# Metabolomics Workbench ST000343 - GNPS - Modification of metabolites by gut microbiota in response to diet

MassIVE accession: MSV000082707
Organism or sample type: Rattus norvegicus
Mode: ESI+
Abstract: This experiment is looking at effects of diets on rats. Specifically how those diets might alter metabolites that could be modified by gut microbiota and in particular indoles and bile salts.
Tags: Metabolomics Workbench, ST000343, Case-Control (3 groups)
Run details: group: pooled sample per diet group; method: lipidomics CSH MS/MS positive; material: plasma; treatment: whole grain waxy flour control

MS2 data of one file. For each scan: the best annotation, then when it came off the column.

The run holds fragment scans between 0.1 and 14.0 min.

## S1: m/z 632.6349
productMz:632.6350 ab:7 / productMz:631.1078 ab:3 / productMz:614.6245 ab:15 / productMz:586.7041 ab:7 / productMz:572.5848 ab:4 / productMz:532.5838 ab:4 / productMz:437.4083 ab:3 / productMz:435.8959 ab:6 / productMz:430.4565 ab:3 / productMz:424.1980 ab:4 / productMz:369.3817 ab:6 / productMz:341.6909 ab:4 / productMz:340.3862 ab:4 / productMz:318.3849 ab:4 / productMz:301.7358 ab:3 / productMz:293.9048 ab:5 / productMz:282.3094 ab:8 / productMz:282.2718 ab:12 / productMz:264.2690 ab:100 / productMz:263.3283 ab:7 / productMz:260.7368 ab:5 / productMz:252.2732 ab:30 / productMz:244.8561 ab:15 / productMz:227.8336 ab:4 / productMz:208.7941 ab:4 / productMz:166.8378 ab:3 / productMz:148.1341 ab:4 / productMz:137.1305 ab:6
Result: ceramide; Cer 18:1;O2/24:0; C42H83NO3; [M+H-H2O]+. Retention 8.3 min.

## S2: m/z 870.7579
productMz:853.7389 ab:12 / productMz:835.6935 ab:7 / productMz:835.4865 ab:5 / productMz:611.5442 ab:6 / productMz:599.5095 ab:14 / productMz:597.4888 ab:56 / productMz:576.4873 ab:9 / productMz:575.5027 ab:100 label:C37H67O4+ / productMz:573.4883 ab:68 label:C37H65O4+ / productMz:571.4590 ab:7 / productMz:351.2828 ab:5 / productMz:337.2560 ab:5 / productMz:313.2744 ab:10 / productMz:263.2371 ab:6 label:C18H31O+ / productMz:261.2258 ab:9 / productMz:179.8521 ab:4 / productMz:163.1469 ab:16 label:C12H19+ / productMz:137.0986 ab:8 / productMz:135.1111 ab:7 / productMz:133.0991 ab:5 / productMz:123.1194 ab:6 / productMz:121.0971 ab:8 / productMz:99.0799 ab:8 label:C6H11O+ / productMz:95.0885 ab:5 / productMz:93.0732 ab:4 / productMz:81.0674 ab:15 / productMz:69.0658 ab:9 / productMz:67.0557 ab:5
Result: Lipid: TG 52:5 (C55H96O6, [M+NH4]+). Retention 9.8 min.

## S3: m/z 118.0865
productMz:103.0050 ab:15 / productMz:67.0643 ab:18 / productMz:67.0312 ab:35 / productMz:58.0647 ab:100 label:C3H8N+ (C2H4O2 lost)
Result: Ion formula C5H12NO2+; adduct and structure open. Retention 8.9 min.

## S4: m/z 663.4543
productMz:663.4565 ab:14 label:C42H64O4P+ precursor / productMz:607.5024 ab:9 / productMz:607.3875 ab:43 label:C38H56O4P+ (C4H8 lost) / productMz:551.5433 ab:3 / productMz:551.3248 ab:100 label:C34H48O4P+ (C8H16 lost) / productMz:495.4103 ab:3 / productMz:495.2627 ab:87 label:C30H40O4P+ (C12H24 lost) / productMz:439.2727 ab:3 / productMz:439.1989 ab:7 / productMz:383.1369 ab:5
Result: [M+H]+ of Tris(2,4-di-tert-butylphenyl)phosphate (C42H63O4P); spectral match. CC(C)(C)c1ccc(OP(=O)(Oc2ccc(C(C)(C)C)cc2C(C)(C)C)Oc2ccc(C(C)(C)C)cc2C(C)(C)C)c(C(C)(C)C)c1. Retention 8.7 min.

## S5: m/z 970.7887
productMz:970.7906 ab:74 label:C63H104NO6+ precursor / productMz:697.4985 ab:19 / productMz:673.5928 ab:17 / productMz:673.5160 ab:65 label:C45H69O4+ / productMz:671.5119 ab:26 label:C41H69NO6+• / productMz:651.7333 ab:16 / productMz:649.5182 ab:100 label:C43H69O4+ / productMz:626.5333 ab:22 label:C37H72NO6+ / productMz:625.5348 ab:64 label:C45H69O+ / productMz:624.5331 ab:18 label:C41H70NO3+ / productMz:623.5019 ab:51 label:C41H67O4+ / productMz:621.4790 ab:38 / productMz:440.1201 ab:14 / productMz:339.2832 ab:26 / productMz:337.2761 ab:15 label:C24H35N+• / productMz:335.2233 ab:21 label:C23H29NO+• / productMz:313.8613 ab:16 / productMz:293.2274 ab:18 / productMz:245.2119 ab:20 / productMz:241.1603 ab:18 / productMz:217.1985 ab:24 / productMz:203.1776 ab:41 / productMz:177.9599 ab:14 / productMz:159.1147 ab:18 / productMz:119.0887 ab:61 / productMz:107.1072 ab:15 / productMz:107.0820 ab:39 / productMz:95.0862 ab:19 label:C7H11+
Result: Formula only (level 4): ion C63H104NO6+; adduct uncertain. Retention 9.7 min.

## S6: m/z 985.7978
productMz:969.5208 ab:10 / productMz:960.7245 ab:7 / productMz:931.2257 ab:8 / productMz:890.0234 ab:7 / productMz:876.5544 ab:7 / productMz:834.1736 ab:7 / productMz:827.8425 ab:14 / productMz:762.4586 ab:7 / productMz:736.2639 ab:7 / productMz:653.0667 ab:8 / productMz:639.2761 ab:11 / productMz:570.0047 ab:7 / productMz:521.4036 ab:11 / productMz:495.6545 ab:7 / productMz:493.7120 ab:9 / productMz:422.1671 ab:9 / productMz:405.0657 ab:8 / productMz:354.7354 ab:10 / productMz:279.0413 ab:8 / productMz:272.0483 ab:32 / productMz:254.9447 ab:7 / productMz:187.8748 ab:8 / productMz:160.9379 ab:9 / productMz:160.8104 ab:7 / productMz:70.0026 ab:8 / productMz:59.9396 ab:7 / productMz:59.0871 ab:15 / productMz:59.0599 ab:100 label:C2H7N2+
Result: Ion formula C63H105N2O6+; adduct and structure open. This ion alone may not settle the call. Retention 9.5 min.

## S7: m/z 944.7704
productMz:944.7805 ab:32 / productMz:647.5026 ab:23 label:C43H67O4+ / productMz:625.5369 ab:6 label:C38H73O6+ / productMz:623.8243 ab:5 / productMz:623.5024 ab:100 label:C41H67O4+ / productMz:599.5048 ab:35 label:C42H65NO+• / productMz:597.4816 ab:5 / productMz:573.4518 ab:10 / productMz:362.9071 ab:6 / productMz:337.2727 ab:39 label:C21H37O3+ / productMz:309.1763 ab:6 / productMz:287.2299 ab:22 / productMz:285.2188 ab:15 / productMz:274.2560 ab:6 / productMz:269.2408 ab:7 / productMz:260.2535 ab:6 / productMz:260.2004 ab:14 label:C17H26NO+ / productMz:203.1763 ab:11 / productMz:187.1489 ab:8 / productMz:175.1576 ab:6 / productMz:171.1103 ab:5 / productMz:163.1510 ab:7 / productMz:159.1067 ab:6 / productMz:137.0958 ab:9 label:C9H13O+ / productMz:123.0962 ab:10 / productMz:119.0806 ab:5 / productMz:105.0891 ab:8 / productMz:95.0826 ab:9
Result: Ion formula C61H102NO6+; adduct and structure open. Retention 9.5 min.
